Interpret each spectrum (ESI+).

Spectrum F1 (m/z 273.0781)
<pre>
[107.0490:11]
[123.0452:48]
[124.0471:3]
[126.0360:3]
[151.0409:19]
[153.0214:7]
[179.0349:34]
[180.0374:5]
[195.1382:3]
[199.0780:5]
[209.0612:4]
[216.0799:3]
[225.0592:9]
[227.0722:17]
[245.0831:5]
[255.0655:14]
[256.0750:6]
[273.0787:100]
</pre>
Ion C15H13O5+, likely [M+H]+ of C15H12O5; structure open. Class: Isoflavonoids. Eluted at 4.2 min.
Chance of each structure for C15H12O5 [M+H]+: BIDD:ER0071, O=C1c2c(O)cc(O)cc2OCC1c1ccc(O)cc1 0.52 | 6-Hydroxydihydrodaidzein, O=C1c2cc(O)c(O)cc2OCC1c1ccc(O)cc1 0.18 | 8-Hydroxydihydrodaidzein, O=C1c2ccc(O)c(O)c2OCC1c1ccc(O)cc1 0.05 | 7,8-dihydroxy-3-(4-hydroxyphenyl)-3,4-dihydrochromen-2-one, O=C1Oc2c(ccc(O)c2O)CC1c1ccc(O)cc1 0.04 | something else 0.21
Fragment ions: 273.0787 C15H13O5+ precursor | 255.0655 C15H11O4+ (H2O lost) | 245.0831 C14H13O4+ (CO lost) | 227.0722 C14H11O3+ (CH2O2 lost) | 209.0612 C14H9O2+ (CH2O2 + H2O lost) | 199.0780 C13H11O2+ (C2H2O3 lost) | 179.0349 C9H7O4+ (C6H6O lost) | 151.0409 C8H7O3+ (C7H6O2 lost) | 123.0452 C7H7O2+ (C8H6O3 lost) | 107.0490 C7H7O+ (C8H6O4 lost)

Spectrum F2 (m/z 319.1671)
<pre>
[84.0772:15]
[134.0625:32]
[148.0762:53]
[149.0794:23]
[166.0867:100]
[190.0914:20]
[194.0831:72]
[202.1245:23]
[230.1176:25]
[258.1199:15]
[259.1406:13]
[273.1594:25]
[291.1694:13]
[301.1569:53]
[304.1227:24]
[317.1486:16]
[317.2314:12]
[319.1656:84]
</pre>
Ion C17H23N2O4+, likely [M+H]+ of C17H22N2O4; structure open. Eluted at 3.7 min.
Chance of each structure for C17H22N2O4 [M+H]+: CCc1c(Cc2[nH]c(C(=O)O)c(C)c2CC)[nH]c(C(=O)O)c1C 0.31 | CCc1c(Cc2[nH]c(C(=O)O)c(CC)c2C)[nH]c(C(=O)O)c1C 0.04 | something else 0.65
Fragment ions: 319.1656 C17H23N2O4+ precursor | 301.1569 C17H21N2O3+ (H2O lost) | 291.1694 C16H23N2O3+ (CO lost) | 273.1594 C16H21N2O2+ (CH2O2 lost) | 230.1176 C14H16NO2+ (C3H7NO2 lost) | 202.1245 C13H16NO+ (C4H7NO3 lost) | 194.0831 C10H12NO3+ (C7H11NO lost) | 166.0867 C9H12NO2+ (C8H11NO2 lost) | 148.0762 C9H10NO+ (C8H13NO3 lost) | 134.0625 C8H8NO+ (C9H15NO3 lost)

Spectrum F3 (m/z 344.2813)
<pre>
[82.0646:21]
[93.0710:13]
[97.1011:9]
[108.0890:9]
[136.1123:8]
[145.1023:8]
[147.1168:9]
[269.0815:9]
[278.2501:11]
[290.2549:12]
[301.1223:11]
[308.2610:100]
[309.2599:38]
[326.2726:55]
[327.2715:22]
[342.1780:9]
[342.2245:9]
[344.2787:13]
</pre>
Composition C19H38NO4+; not identified further. Eluted at 4.2 min.
Fragment ions: 344.2787 C19H38NO4+ precursor | 326.2726 C19H36NO3+ (H2O lost) | 308.2610 C19H34NO2+ (2 H2O lost) | 278.2501 C18H32NO+ (CH6O3 lost) | 147.1168 C11H15+ (C8H23NO4 lost) | 145.1023 C11H13+ (C8H25NO4 lost) | 136.1123 C9H14N+ | 97.1011 C7H13+ | 93.0710 C7H9+ | 82.0646 C5H8N+

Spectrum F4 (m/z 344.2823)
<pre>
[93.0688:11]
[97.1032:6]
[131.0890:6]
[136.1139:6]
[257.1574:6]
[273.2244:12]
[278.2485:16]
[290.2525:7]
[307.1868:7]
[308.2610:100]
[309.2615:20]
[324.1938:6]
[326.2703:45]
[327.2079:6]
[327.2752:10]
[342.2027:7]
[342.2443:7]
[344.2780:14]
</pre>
Composition C19H38NO4+; not identified further. Eluted at 4.2 min.
Fragment ions: 344.2780 C19H38NO4+ precursor | 326.2703 C19H36NO3+ (H2O lost) | 308.2610 C19H34NO2+ (2 H2O lost) | 290.2525 C19H32NO+ (3 H2O lost) | 278.2485 C18H32NO+ (CH6O3 lost) | 273.2244 C19H29O+ (H9NO3 lost) | 136.1139 C9H14N+ | 97.1032 C7H13+ | 93.0688 C7H9+

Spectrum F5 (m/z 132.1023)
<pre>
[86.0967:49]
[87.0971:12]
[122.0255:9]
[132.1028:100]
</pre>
Ion C6H14NO2+, likely [M+H]+ of C6H13NO2; structure open. Class: Carboxylic acids and derivatives. Eluted at 3.1 min.
Chance of each structure for C6H13NO2 [M+H]+: Isoleucine, CCC(C)C(N)C(=O)O 0.30 | Leucine, CC(C)CC(N)C(=O)O 0.05 | something else 0.65
Fragment ions: 132.1028 C6H14NO2+ precursor | 86.0967 C5H12N+ (CH2O2 lost)

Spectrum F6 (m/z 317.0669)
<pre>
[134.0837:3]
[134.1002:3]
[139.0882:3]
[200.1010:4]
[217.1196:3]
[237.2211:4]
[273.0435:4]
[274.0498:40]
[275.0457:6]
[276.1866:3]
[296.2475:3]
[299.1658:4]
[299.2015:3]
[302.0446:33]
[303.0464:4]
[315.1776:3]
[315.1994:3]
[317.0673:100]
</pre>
Composition C16H13O7+; not identified further. Class: Flavonoids. Eluted at 4.1 min.
Fragment ions: 317.0673 C16H13O7+ precursor | 273.0435 C14H9O6+ (C2H4O lost)

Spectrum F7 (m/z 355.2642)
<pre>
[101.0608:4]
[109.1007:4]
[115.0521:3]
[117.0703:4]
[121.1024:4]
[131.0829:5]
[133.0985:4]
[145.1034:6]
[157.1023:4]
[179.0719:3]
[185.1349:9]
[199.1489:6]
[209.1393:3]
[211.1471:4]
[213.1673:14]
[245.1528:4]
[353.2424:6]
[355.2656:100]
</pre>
Composition C24H35O2+; not identified further. Eluted at 4.8 min.
Fragment ions: 355.2656 C24H35O2+ precursor | 245.1528 C16H21O2+ (C8H14 lost) | 213.1673 C16H21+ (C8H14O2 lost) | 211.1471 C16H19+ (C8H16O2 lost) | 199.1489 C15H19+ (C9H16O2 lost) | 185.1349 C14H17+ (C10H18O2 lost) | 157.1023 C12H13+ (C12H22O2 lost) | 145.1034 C11H13+ | 121.1024 C9H13+ | 117.0703 C9H9+ | 109.1007 C8H13+ | 101.0608 C5H9O2+

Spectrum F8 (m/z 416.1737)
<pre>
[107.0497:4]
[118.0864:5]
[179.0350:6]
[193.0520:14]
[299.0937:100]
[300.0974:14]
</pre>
Composition C22H26NO7+; not identified further. Eluted at 3.2 min.
Fragment ions: 299.0937 C17H15O5+ (C5H11NO2 lost) | 193.0520 C10H9O4+ | 179.0350 C9H7O4+ | 118.0864 C5H12NO2+ | 107.0497 C7H7O+

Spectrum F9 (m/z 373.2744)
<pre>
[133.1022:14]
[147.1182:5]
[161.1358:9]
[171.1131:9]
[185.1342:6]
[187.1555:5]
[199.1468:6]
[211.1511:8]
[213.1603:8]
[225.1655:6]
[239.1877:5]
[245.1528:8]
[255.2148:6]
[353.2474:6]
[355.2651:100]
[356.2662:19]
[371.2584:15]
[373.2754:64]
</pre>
Composition C24H37O3+; not identified further. Class: Steroids and steroid derivatives. Eluted at 4.8 min.
Fragment ions: 373.2754 C24H37O3+ precursor | 355.2651 C24H35O2+ (H2O lost) | 255.2148 C19H27+ (C5H10O3 lost) | 245.1528 C16H21O2+ (C8H16O lost) | 225.1655 C17H21+ (C7H16O3 lost) | 211.1511 C16H19+ (C8H18O3 lost) | 185.1342 C14H17+ (C10H20O3 lost) | 147.1182 C11H15+ | 133.1022 C10H13+

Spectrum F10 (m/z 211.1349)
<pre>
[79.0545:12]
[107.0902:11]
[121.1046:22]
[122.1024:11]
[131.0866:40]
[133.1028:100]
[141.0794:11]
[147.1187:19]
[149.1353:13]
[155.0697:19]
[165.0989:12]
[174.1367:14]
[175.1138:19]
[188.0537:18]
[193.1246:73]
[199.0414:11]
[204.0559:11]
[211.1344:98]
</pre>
Composition C12H19O3+; not identified further. Eluted at 2.8 min.
Chance of each structure for C12H18O3 [M+H]+: Jasmonic acid, CCC=CCC1C(=O)CCC1CC(=O)O 0.10 | CC1(C)C2CC(O)C3(CCC(=O)O3)CC21 0.05 | something else 0.85
Fragment ions: 211.1344 C12H19O3+ precursor | 193.1246 C12H17O2+ (H2O lost) | 175.1138 C12H15O+ (2 H2O lost) | 155.0697 C8H11O3+ (C4H8 lost) | 147.1187 C11H15+ (CH2O2 + H2O lost) | 133.1028 C10H13+ (C2H6O3 lost) | 131.0866 C10H11+ (C2H8O3 lost) | 79.0545 C6H7+ (C6H12O3 lost)

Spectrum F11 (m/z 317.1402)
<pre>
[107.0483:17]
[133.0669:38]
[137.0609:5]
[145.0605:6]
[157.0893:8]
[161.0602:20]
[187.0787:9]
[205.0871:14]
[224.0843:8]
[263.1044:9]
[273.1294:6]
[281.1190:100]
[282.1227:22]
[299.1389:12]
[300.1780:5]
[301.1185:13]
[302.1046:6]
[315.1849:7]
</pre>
Ion C18H21O5+, likely [M+H]+ of C18H20O5; structure open. Eluted at 3.3 min.
Fragment ions: 281.1190 C18H17O3+ (2 H2O lost) | 205.0871 C12H13O3+ (C6H8O2 lost) | 161.0602 C10H9O2+ (C8H12O3 lost) | 137.0609 C8H9O2+ (C10H12O3 lost) | 133.0669 C9H9O+ (C9H12O4 lost) | 107.0483 C7H7O+

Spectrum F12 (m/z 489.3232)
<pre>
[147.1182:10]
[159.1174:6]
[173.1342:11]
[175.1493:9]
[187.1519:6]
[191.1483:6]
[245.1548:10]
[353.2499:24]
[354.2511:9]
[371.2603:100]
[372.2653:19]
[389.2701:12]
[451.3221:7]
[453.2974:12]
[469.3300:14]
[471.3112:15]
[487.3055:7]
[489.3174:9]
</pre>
Composition C29H45O6+; not identified further. Class: Steroids and steroid derivatives. Eluted at 4.7 min.
Fragment ions: 471.3112 C29H43O5+ (H2O lost) | 453.2974 C29H41O4+ (2 H2O lost) | 389.2701 C24H37O4+ (C5H8O2 lost) | 371.2603 C24H35O3+ (C5H10O3 lost) | 353.2499 C24H33O2+ (C5H12O4 lost) | 245.1548 C16H21O2+ | 175.1493 C13H19+ | 173.1342 C13H17+ | 159.1174 C12H15+ | 147.1182 C11H15+

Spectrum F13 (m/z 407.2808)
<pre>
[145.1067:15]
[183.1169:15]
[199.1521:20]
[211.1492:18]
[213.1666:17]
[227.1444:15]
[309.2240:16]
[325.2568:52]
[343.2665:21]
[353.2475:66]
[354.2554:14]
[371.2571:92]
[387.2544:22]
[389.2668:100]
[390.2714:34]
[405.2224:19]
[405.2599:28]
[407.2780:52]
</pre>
Composition C24H39O5+; not identified further. Class: Steroids and steroid derivatives. Eluted at 4.6 min.
Chance of each structure: CC(CCC(=O)O)C1CCC2C3C(O)C(O)C4CC(O)CCC4(C)C3CC(O)C12C as [M+H-H2O]+ 0.07 | 3-alpha-7-beta-12-keto, CC(CCC(=O)O)C1CCC2C3C(O)CC4CC(O)CCC4(C)C3CC(=O)C12C as [M+H]+ 0.03 | something else 0.90
Fragment ions: 407.2780 C24H39O5+ precursor | 389.2668 C24H37O4+ (H2O lost) | 371.2571 C24H35O3+ (2 H2O lost) | 353.2475 C24H33O2+ (3 H2O lost) | 343.2665 C23H35O2+ (CH2O2 + H2O lost) | 325.2568 C23H33O+ (CH6O4 lost) | 309.2240 C22H29O+ (C2H10O4 lost) | 213.1666 C16H21+ (C8H18O5 lost) | 211.1492 C16H19+ (C8H20O5 lost) | 183.1169 C14H15+

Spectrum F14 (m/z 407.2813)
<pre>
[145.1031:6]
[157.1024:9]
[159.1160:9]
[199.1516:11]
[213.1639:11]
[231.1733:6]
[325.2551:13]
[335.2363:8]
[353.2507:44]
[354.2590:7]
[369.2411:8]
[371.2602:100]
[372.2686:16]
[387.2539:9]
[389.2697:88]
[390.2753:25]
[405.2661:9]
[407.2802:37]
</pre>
Composition C24H39O5+; not identified further. Class: Steroids and steroid derivatives. Eluted at 4.6 min.
Fragment ions: 407.2802 C24H39O5+ precursor | 389.2697 C24H37O4+ (H2O lost) | 371.2602 C24H35O3+ (2 H2O lost) | 353.2507 C24H33O2+ (3 H2O lost) | 335.2363 C24H31O+ (H8O4 lost) | 325.2551 C23H33O+ (CH6O4 lost) | 231.1733 C16H23O+ (C8H16O4 lost) | 213.1639 C16H21+ (C8H18O5 lost) | 159.1160 C12H15+ | 157.1024 C12H13+ | 145.1031 C11H13+

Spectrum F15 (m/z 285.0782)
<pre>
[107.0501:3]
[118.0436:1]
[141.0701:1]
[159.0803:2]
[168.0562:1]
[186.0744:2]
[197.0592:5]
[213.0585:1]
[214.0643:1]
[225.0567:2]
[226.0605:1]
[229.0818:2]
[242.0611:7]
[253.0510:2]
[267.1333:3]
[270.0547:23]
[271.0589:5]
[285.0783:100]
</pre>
Ion C16H13O5+, likely [M+H]+ of C16H12O5; structure open. Eluted at 3.9 min.
Chance of each structure for C16H12O5 [M+H]+: Glycitein, COc1cc2c(=O)c(-c3ccc(O)cc3)coc2cc1O 0.46 | something else 0.54
Fragment ions: 285.0783 C16H13O5+ precursor | 253.0510 C15H9O4+ (CH4O lost) | 225.0567 C14H9O3+ (C2H4O2 lost) | 197.0592 C13H9O2+ (C3H4O3 lost) | 141.0701 C11H9+ (C5H4O5 lost) | 107.0501 C7H7O+ (C9H6O4 lost)

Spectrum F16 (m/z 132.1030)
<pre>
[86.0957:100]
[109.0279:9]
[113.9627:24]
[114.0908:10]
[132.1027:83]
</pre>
Ion C6H14NO2+, likely [M+H]+ of C6H13NO2; structure open. Eluted at 2.8 min.
Chance of each structure for C6H13NO2 [M+H]+: Leucine, CC(C)CC(N)C(=O)O 0.30 | Isoleucine, CCC(C)C(N)C(=O)O 0.06 | (2-amino-3-methylbutan-2-yl) formate, CC(C)C(C)(N)OC=O 0.03 | something else 0.61
Fragment ions: 132.1027 C6H14NO2+ precursor | 114.0908 C6H12NO+ (H2O lost) | 86.0957 C5H12N+ (CH2O2 lost)

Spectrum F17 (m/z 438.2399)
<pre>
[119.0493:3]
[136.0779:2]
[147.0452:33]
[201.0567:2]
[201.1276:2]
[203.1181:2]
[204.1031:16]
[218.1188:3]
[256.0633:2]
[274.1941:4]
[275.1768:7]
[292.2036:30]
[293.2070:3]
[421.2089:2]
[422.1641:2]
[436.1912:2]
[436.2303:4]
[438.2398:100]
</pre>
Level 3: C25H31N3O4 | [M+H]+ | Dicoumaroyl Spermidine or isomer | O=C(C=Cc1ccc(O)cc1)NCCCCNCCCNC(=O)C=Cc1ccc(O)cc1. Class: Benzenoids > Benzene and substituted derivatives. Eluted at 3.0 min.
Fragment ions: 438.2398 C25H32N3O4+ precursor | 292.2036 C16H26N3O2+ (C9H6O2 lost) | 275.1768 C16H23N2O2+ (C9H9NO2 lost) | 274.1941 C16H24N3O+ (C9H8O3 lost) | 204.1031 C12H14NO2+ | 203.1181 C12H15N2O+ | 147.0452 C9H7O2+ | 119.0493 C8H7O+

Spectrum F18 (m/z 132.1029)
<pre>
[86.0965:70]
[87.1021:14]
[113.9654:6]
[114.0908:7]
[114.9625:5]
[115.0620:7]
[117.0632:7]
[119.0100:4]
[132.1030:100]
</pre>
Ion C6H14NO2+, likely [M+H]+ of C6H13NO2; structure open. Class: Carboxylic acids and derivatives. Eluted at 2.6 min.
Chance of each structure for C6H13NO2 [M+H]+: Leucine, CC(C)CC(N)C(=O)O 0.30 | Isoleucine, CCC(C)C(N)C(=O)O 0.07 | something else 0.63
Fragment ions: 132.1030 C6H14NO2+ precursor | 114.0908 C6H12NO+ (H2O lost) | 86.0965 C5H12N+ (CH2O2 lost)

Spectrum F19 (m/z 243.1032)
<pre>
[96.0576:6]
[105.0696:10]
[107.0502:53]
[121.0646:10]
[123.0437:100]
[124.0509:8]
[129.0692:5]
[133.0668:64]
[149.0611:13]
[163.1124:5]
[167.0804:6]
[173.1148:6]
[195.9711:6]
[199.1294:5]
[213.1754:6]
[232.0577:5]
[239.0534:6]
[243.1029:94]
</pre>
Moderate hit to Equol, Oc1ccc(C2COc3cc(O)ccc3C2)cc1; C15H14O3 as [M+H]+. The formula is firmer than the structure. (Isoflavonoids). Eluted at 4.4 min.
Fragment ions: 243.1029 C15H15O3+ precursor | 149.0611 C9H9O2+ (C6H6O lost) | 133.0668 C9H9O+ (C6H6O2 lost) | 123.0437 C7H7O2+ (C8H8O lost) | 121.0646 C8H9O+ (C7H6O2 lost) | 107.0502 C7H7O+ (C8H8O2 lost) | 105.0696 C8H9+ (C7H6O3 lost)

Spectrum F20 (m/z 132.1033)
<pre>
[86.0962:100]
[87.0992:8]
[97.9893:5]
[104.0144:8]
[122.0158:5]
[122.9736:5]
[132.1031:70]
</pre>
Ion C6H14NO2+, likely [M+H]+ of C6H13NO2; structure open. Class: Carboxylic acids and derivatives. Eluted at 3.1 min.
Chance of each structure for C6H13NO2 [M+H]+: Leucine, CC(C)CC(N)C(=O)O 0.35 | something else 0.65
Fragment ions: 132.1031 C6H14NO2+ precursor | 86.0962 C5H12N+ (CH2O2 lost)

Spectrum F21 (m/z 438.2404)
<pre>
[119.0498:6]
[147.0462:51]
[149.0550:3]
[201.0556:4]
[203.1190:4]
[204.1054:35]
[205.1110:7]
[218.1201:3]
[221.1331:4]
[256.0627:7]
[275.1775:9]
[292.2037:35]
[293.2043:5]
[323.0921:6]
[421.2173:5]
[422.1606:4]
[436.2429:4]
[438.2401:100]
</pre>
Composition C25H32N3O4+; not identified further. Eluted at 3.0 min.
Fragment ions: 438.2401 C25H32N3O4+ precursor | 421.2173 C25H29N2O4+ (NH3 lost) | 292.2037 C16H26N3O2+ (C9H6O2 lost) | 275.1775 C16H23N2O2+ (C9H9NO2 lost) | 256.0627 C14H10NO4+ (C11H22N2 lost) | 221.1331 C17H17+ | 218.1201 C13H16NO2+ | 204.1054 C12H14NO2+ | 203.1190 C12H15N2O+ | 201.0556 C12H9O3+ | 149.0550 C4H9N2O4+ | 147.0462 C9H7O2+ | 119.0498 C8H7O+

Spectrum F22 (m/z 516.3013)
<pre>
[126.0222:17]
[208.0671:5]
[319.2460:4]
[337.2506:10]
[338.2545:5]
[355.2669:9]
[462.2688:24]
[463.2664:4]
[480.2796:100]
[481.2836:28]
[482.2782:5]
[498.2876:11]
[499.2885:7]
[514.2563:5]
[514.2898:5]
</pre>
Level 3: C26H45NO7S | [M+H]+ | taurohyocholic acid or isomer | CC(CCC(=O)NCCS(=O)(=O)O)C1CCC2C3C(O)C(O)C4CC(O)CCC4(C)C3CCC12C. Compound class: Steroids and steroid derivatives. Eluted at 4.1 min.
Fragment ions: 498.2876 C26H44NO6S+ (H2O lost) | 480.2796 C26H42NO5S+ (2 H2O lost) | 462.2688 C26H40NO4S+ (3 H2O lost) | 337.2506 C24H33O+ (C2H13NO6S lost) | 126.0222 C2H8NO3S+

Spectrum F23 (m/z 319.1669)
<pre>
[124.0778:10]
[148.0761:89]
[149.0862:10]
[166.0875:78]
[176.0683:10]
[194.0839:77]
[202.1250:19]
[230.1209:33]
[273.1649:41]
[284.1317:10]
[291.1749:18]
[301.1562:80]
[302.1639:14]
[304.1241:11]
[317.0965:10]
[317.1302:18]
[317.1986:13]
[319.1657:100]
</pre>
Ion C17H23N2O4+, likely [M+H]+ of C17H22N2O4; structure open. Eluted at 3.6 min.
Fragment ions: 319.1657 C17H23N2O4+ precursor | 301.1562 C17H21N2O3+ (H2O lost) | 291.1749 C16H23N2O3+ (CO lost) | 284.1317 C17H18NO3+ (H2O + NH3 lost) | 230.1209 C14H16NO2+ (C3H7NO2 lost) | 202.1250 C13H16NO+ (C4H7NO3 lost) | 194.0839 C10H12NO3+ (C7H11NO lost) | 166.0875 C9H12NO2+ (C8H11NO2 lost) | 148.0761 C9H10NO+ (C8H13NO3 lost) | 124.0778 C7H10NO+ (C10H13NO3 lost)

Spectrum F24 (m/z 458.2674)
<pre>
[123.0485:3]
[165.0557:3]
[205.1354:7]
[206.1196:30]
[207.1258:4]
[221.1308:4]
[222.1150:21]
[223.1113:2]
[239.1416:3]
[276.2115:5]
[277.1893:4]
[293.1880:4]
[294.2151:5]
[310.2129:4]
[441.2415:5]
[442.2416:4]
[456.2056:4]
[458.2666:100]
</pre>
Ion C25H36N3O5+, likely [M+H]+ of C25H35N3O5; structure open. Class: Phenols. Eluted at 2.6 min.
Fragment ions: 458.2666 C25H36N3O5+ precursor | 441.2415 C25H33N2O5+ (NH3 lost) | 310.2129 C16H28N3O3+ (C9H8O2 lost) | 293.1880 C16H25N2O3+ (C9H11NO2 lost) | 276.2115 C16H26N3O+ (C9H10O4 lost) | 239.1416 C12H19N2O3+ | 222.1150 C12H16NO3+ | 221.1308 C12H17N2O2+ | 206.1196 C12H16NO2+ | 205.1354 C12H17N2O+ | 165.0557 C9H9O3+

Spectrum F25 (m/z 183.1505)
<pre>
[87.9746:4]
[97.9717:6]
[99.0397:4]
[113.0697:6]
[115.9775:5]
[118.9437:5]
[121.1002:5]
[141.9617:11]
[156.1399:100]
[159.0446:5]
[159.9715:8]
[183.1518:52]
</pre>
Ion C10H19N2O+, likely [M+H]+ of C10H18N2O; structure open. Eluted at 3.5 min.
Chance of each structure for C10H18N2O [M+H]+: 2-methyl-2-(oxolan-2-ylmethylamino)butanenitrile, CCC(C)(C#N)NCC1CCCO1 0.04 | 2-(oxolan-2-ylmethylamino)pentanenitrile, CCCC(C#N)NCC1CCCO1 0.03 | CN(CC1CCCO1)C(C)(C)C#N 0.03 | something else 0.90
Fragment ions: 183.1518 C10H19N2O+ precursor | 156.1399 C9H18NO+ (HCN lost) | 121.1002 C9H13+ (CH6N2O lost) | 113.0697 C5H9N2O+ (C5H10 lost)

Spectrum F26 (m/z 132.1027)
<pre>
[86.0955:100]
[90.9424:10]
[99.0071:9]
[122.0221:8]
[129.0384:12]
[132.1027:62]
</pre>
Ion C6H14NO2+, likely [M+H]+ of C6H13NO2; structure open. Class: Carboxylic acids and derivatives. Eluted at 2.6 min.
Chance of each structure for C6H13NO2 [M+H]+: Isoleucine, CCC(C)C(N)C(=O)O 0.30 | Leucine, CC(C)CC(N)C(=O)O 0.05 | something else 0.65
Fragment ions: 132.1027 C6H14NO2+ precursor | 86.0955 C5H12N+ (CH2O2 lost)

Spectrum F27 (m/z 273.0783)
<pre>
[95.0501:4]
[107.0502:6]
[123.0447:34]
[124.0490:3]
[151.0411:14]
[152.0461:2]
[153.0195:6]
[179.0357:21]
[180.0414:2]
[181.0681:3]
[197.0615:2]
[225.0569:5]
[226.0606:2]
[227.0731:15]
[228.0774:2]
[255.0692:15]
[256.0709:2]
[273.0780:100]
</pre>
Composition C15H13O5+; not identified further. Class: Isoflavonoids. Eluted at 4.2 min.
Fragment ions: 273.0780 C15H13O5+ precursor | 255.0692 C15H11O4+ (H2O lost) | 227.0731 C14H11O3+ (CH2O2 lost) | 225.0569 C14H9O3+ (CH4O2 lost) | 197.0615 C13H9O2+ (C2H4O3 lost) | 179.0357 C9H7O4+ (C6H6O lost) | 153.0195 C7H5O4+ (C8H8O lost) | 151.0411 C8H7O3+ (C7H6O2 lost) | 123.0447 C7H7O2+ (C8H6O3 lost) | 107.0502 C7H7O+ (C8H6O4 lost) | 95.0501 C6H7O+ (C9H6O4 lost)

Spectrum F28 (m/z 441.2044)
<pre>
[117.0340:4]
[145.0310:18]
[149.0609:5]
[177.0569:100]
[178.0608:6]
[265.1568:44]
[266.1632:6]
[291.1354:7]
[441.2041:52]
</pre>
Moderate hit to Diferuloyl putrescine, O=C(C=Cc1ccc(O)c(OC)c1)NCCCCNC(=O)C=Cc1ccc(O)c(OC)c1; C24H28N2O6 as [M+H]+. The formula is firmer than the structure. Class: Phenols. Eluted at 4.0 min.
Fragment ions: 441.2041 C24H29N2O6+ precursor | 291.1354 C15H19N2O4+ (C9H10O2 lost) | 265.1568 C14H21N2O3+ (C10H8O3 lost) | 177.0569 C10H9O3+ | 149.0609 C9H9O2+ | 145.0310 C9H5O2+ | 117.0340 C8H5O+

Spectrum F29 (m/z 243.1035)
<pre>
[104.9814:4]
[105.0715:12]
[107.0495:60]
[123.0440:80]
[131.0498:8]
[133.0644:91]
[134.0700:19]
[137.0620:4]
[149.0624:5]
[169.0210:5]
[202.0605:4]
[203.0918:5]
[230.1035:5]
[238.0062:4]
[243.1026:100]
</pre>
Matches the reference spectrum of Equol. Formula C15H14O3, ion [M+H]+, structure Oc1ccc(C2COc3cc(O)ccc3C2)cc1. Class: Phenylpropanoids and polyketides / Isoflavonoids. Eluted at 4.4 min.
Fragment ions: 243.1026 C15H15O3+ precursor | 149.0624 C9H9O2+ (*C1COc2cc(O)ccc2C1) | 137.0620 C8H9O2+ (C7H6O lost) | 133.0644 C9H9O+ (C6H6O2 lost) | 123.0440 C7H7O2+ (C8H8O lost) | 107.0495 C7H7O+ hydroxybenzyl | 105.0715 C8H9+ (C7H6O3 lost)

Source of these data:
Sample origin: Mus musculus
Instrument: maXis
Study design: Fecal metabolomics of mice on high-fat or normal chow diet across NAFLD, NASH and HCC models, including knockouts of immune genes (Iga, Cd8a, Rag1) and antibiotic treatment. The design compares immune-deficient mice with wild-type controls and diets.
Sample metadata: antibiotics: none; treatment: normal chow diet; time: 11 months; extract: ethanol-water (9:1); health: CD8KO; method: reverse phase C18, ESI positive, maXis Impact HD; genotype: Cd8a knockout; material: feces; strain: C57Bl/6
Project: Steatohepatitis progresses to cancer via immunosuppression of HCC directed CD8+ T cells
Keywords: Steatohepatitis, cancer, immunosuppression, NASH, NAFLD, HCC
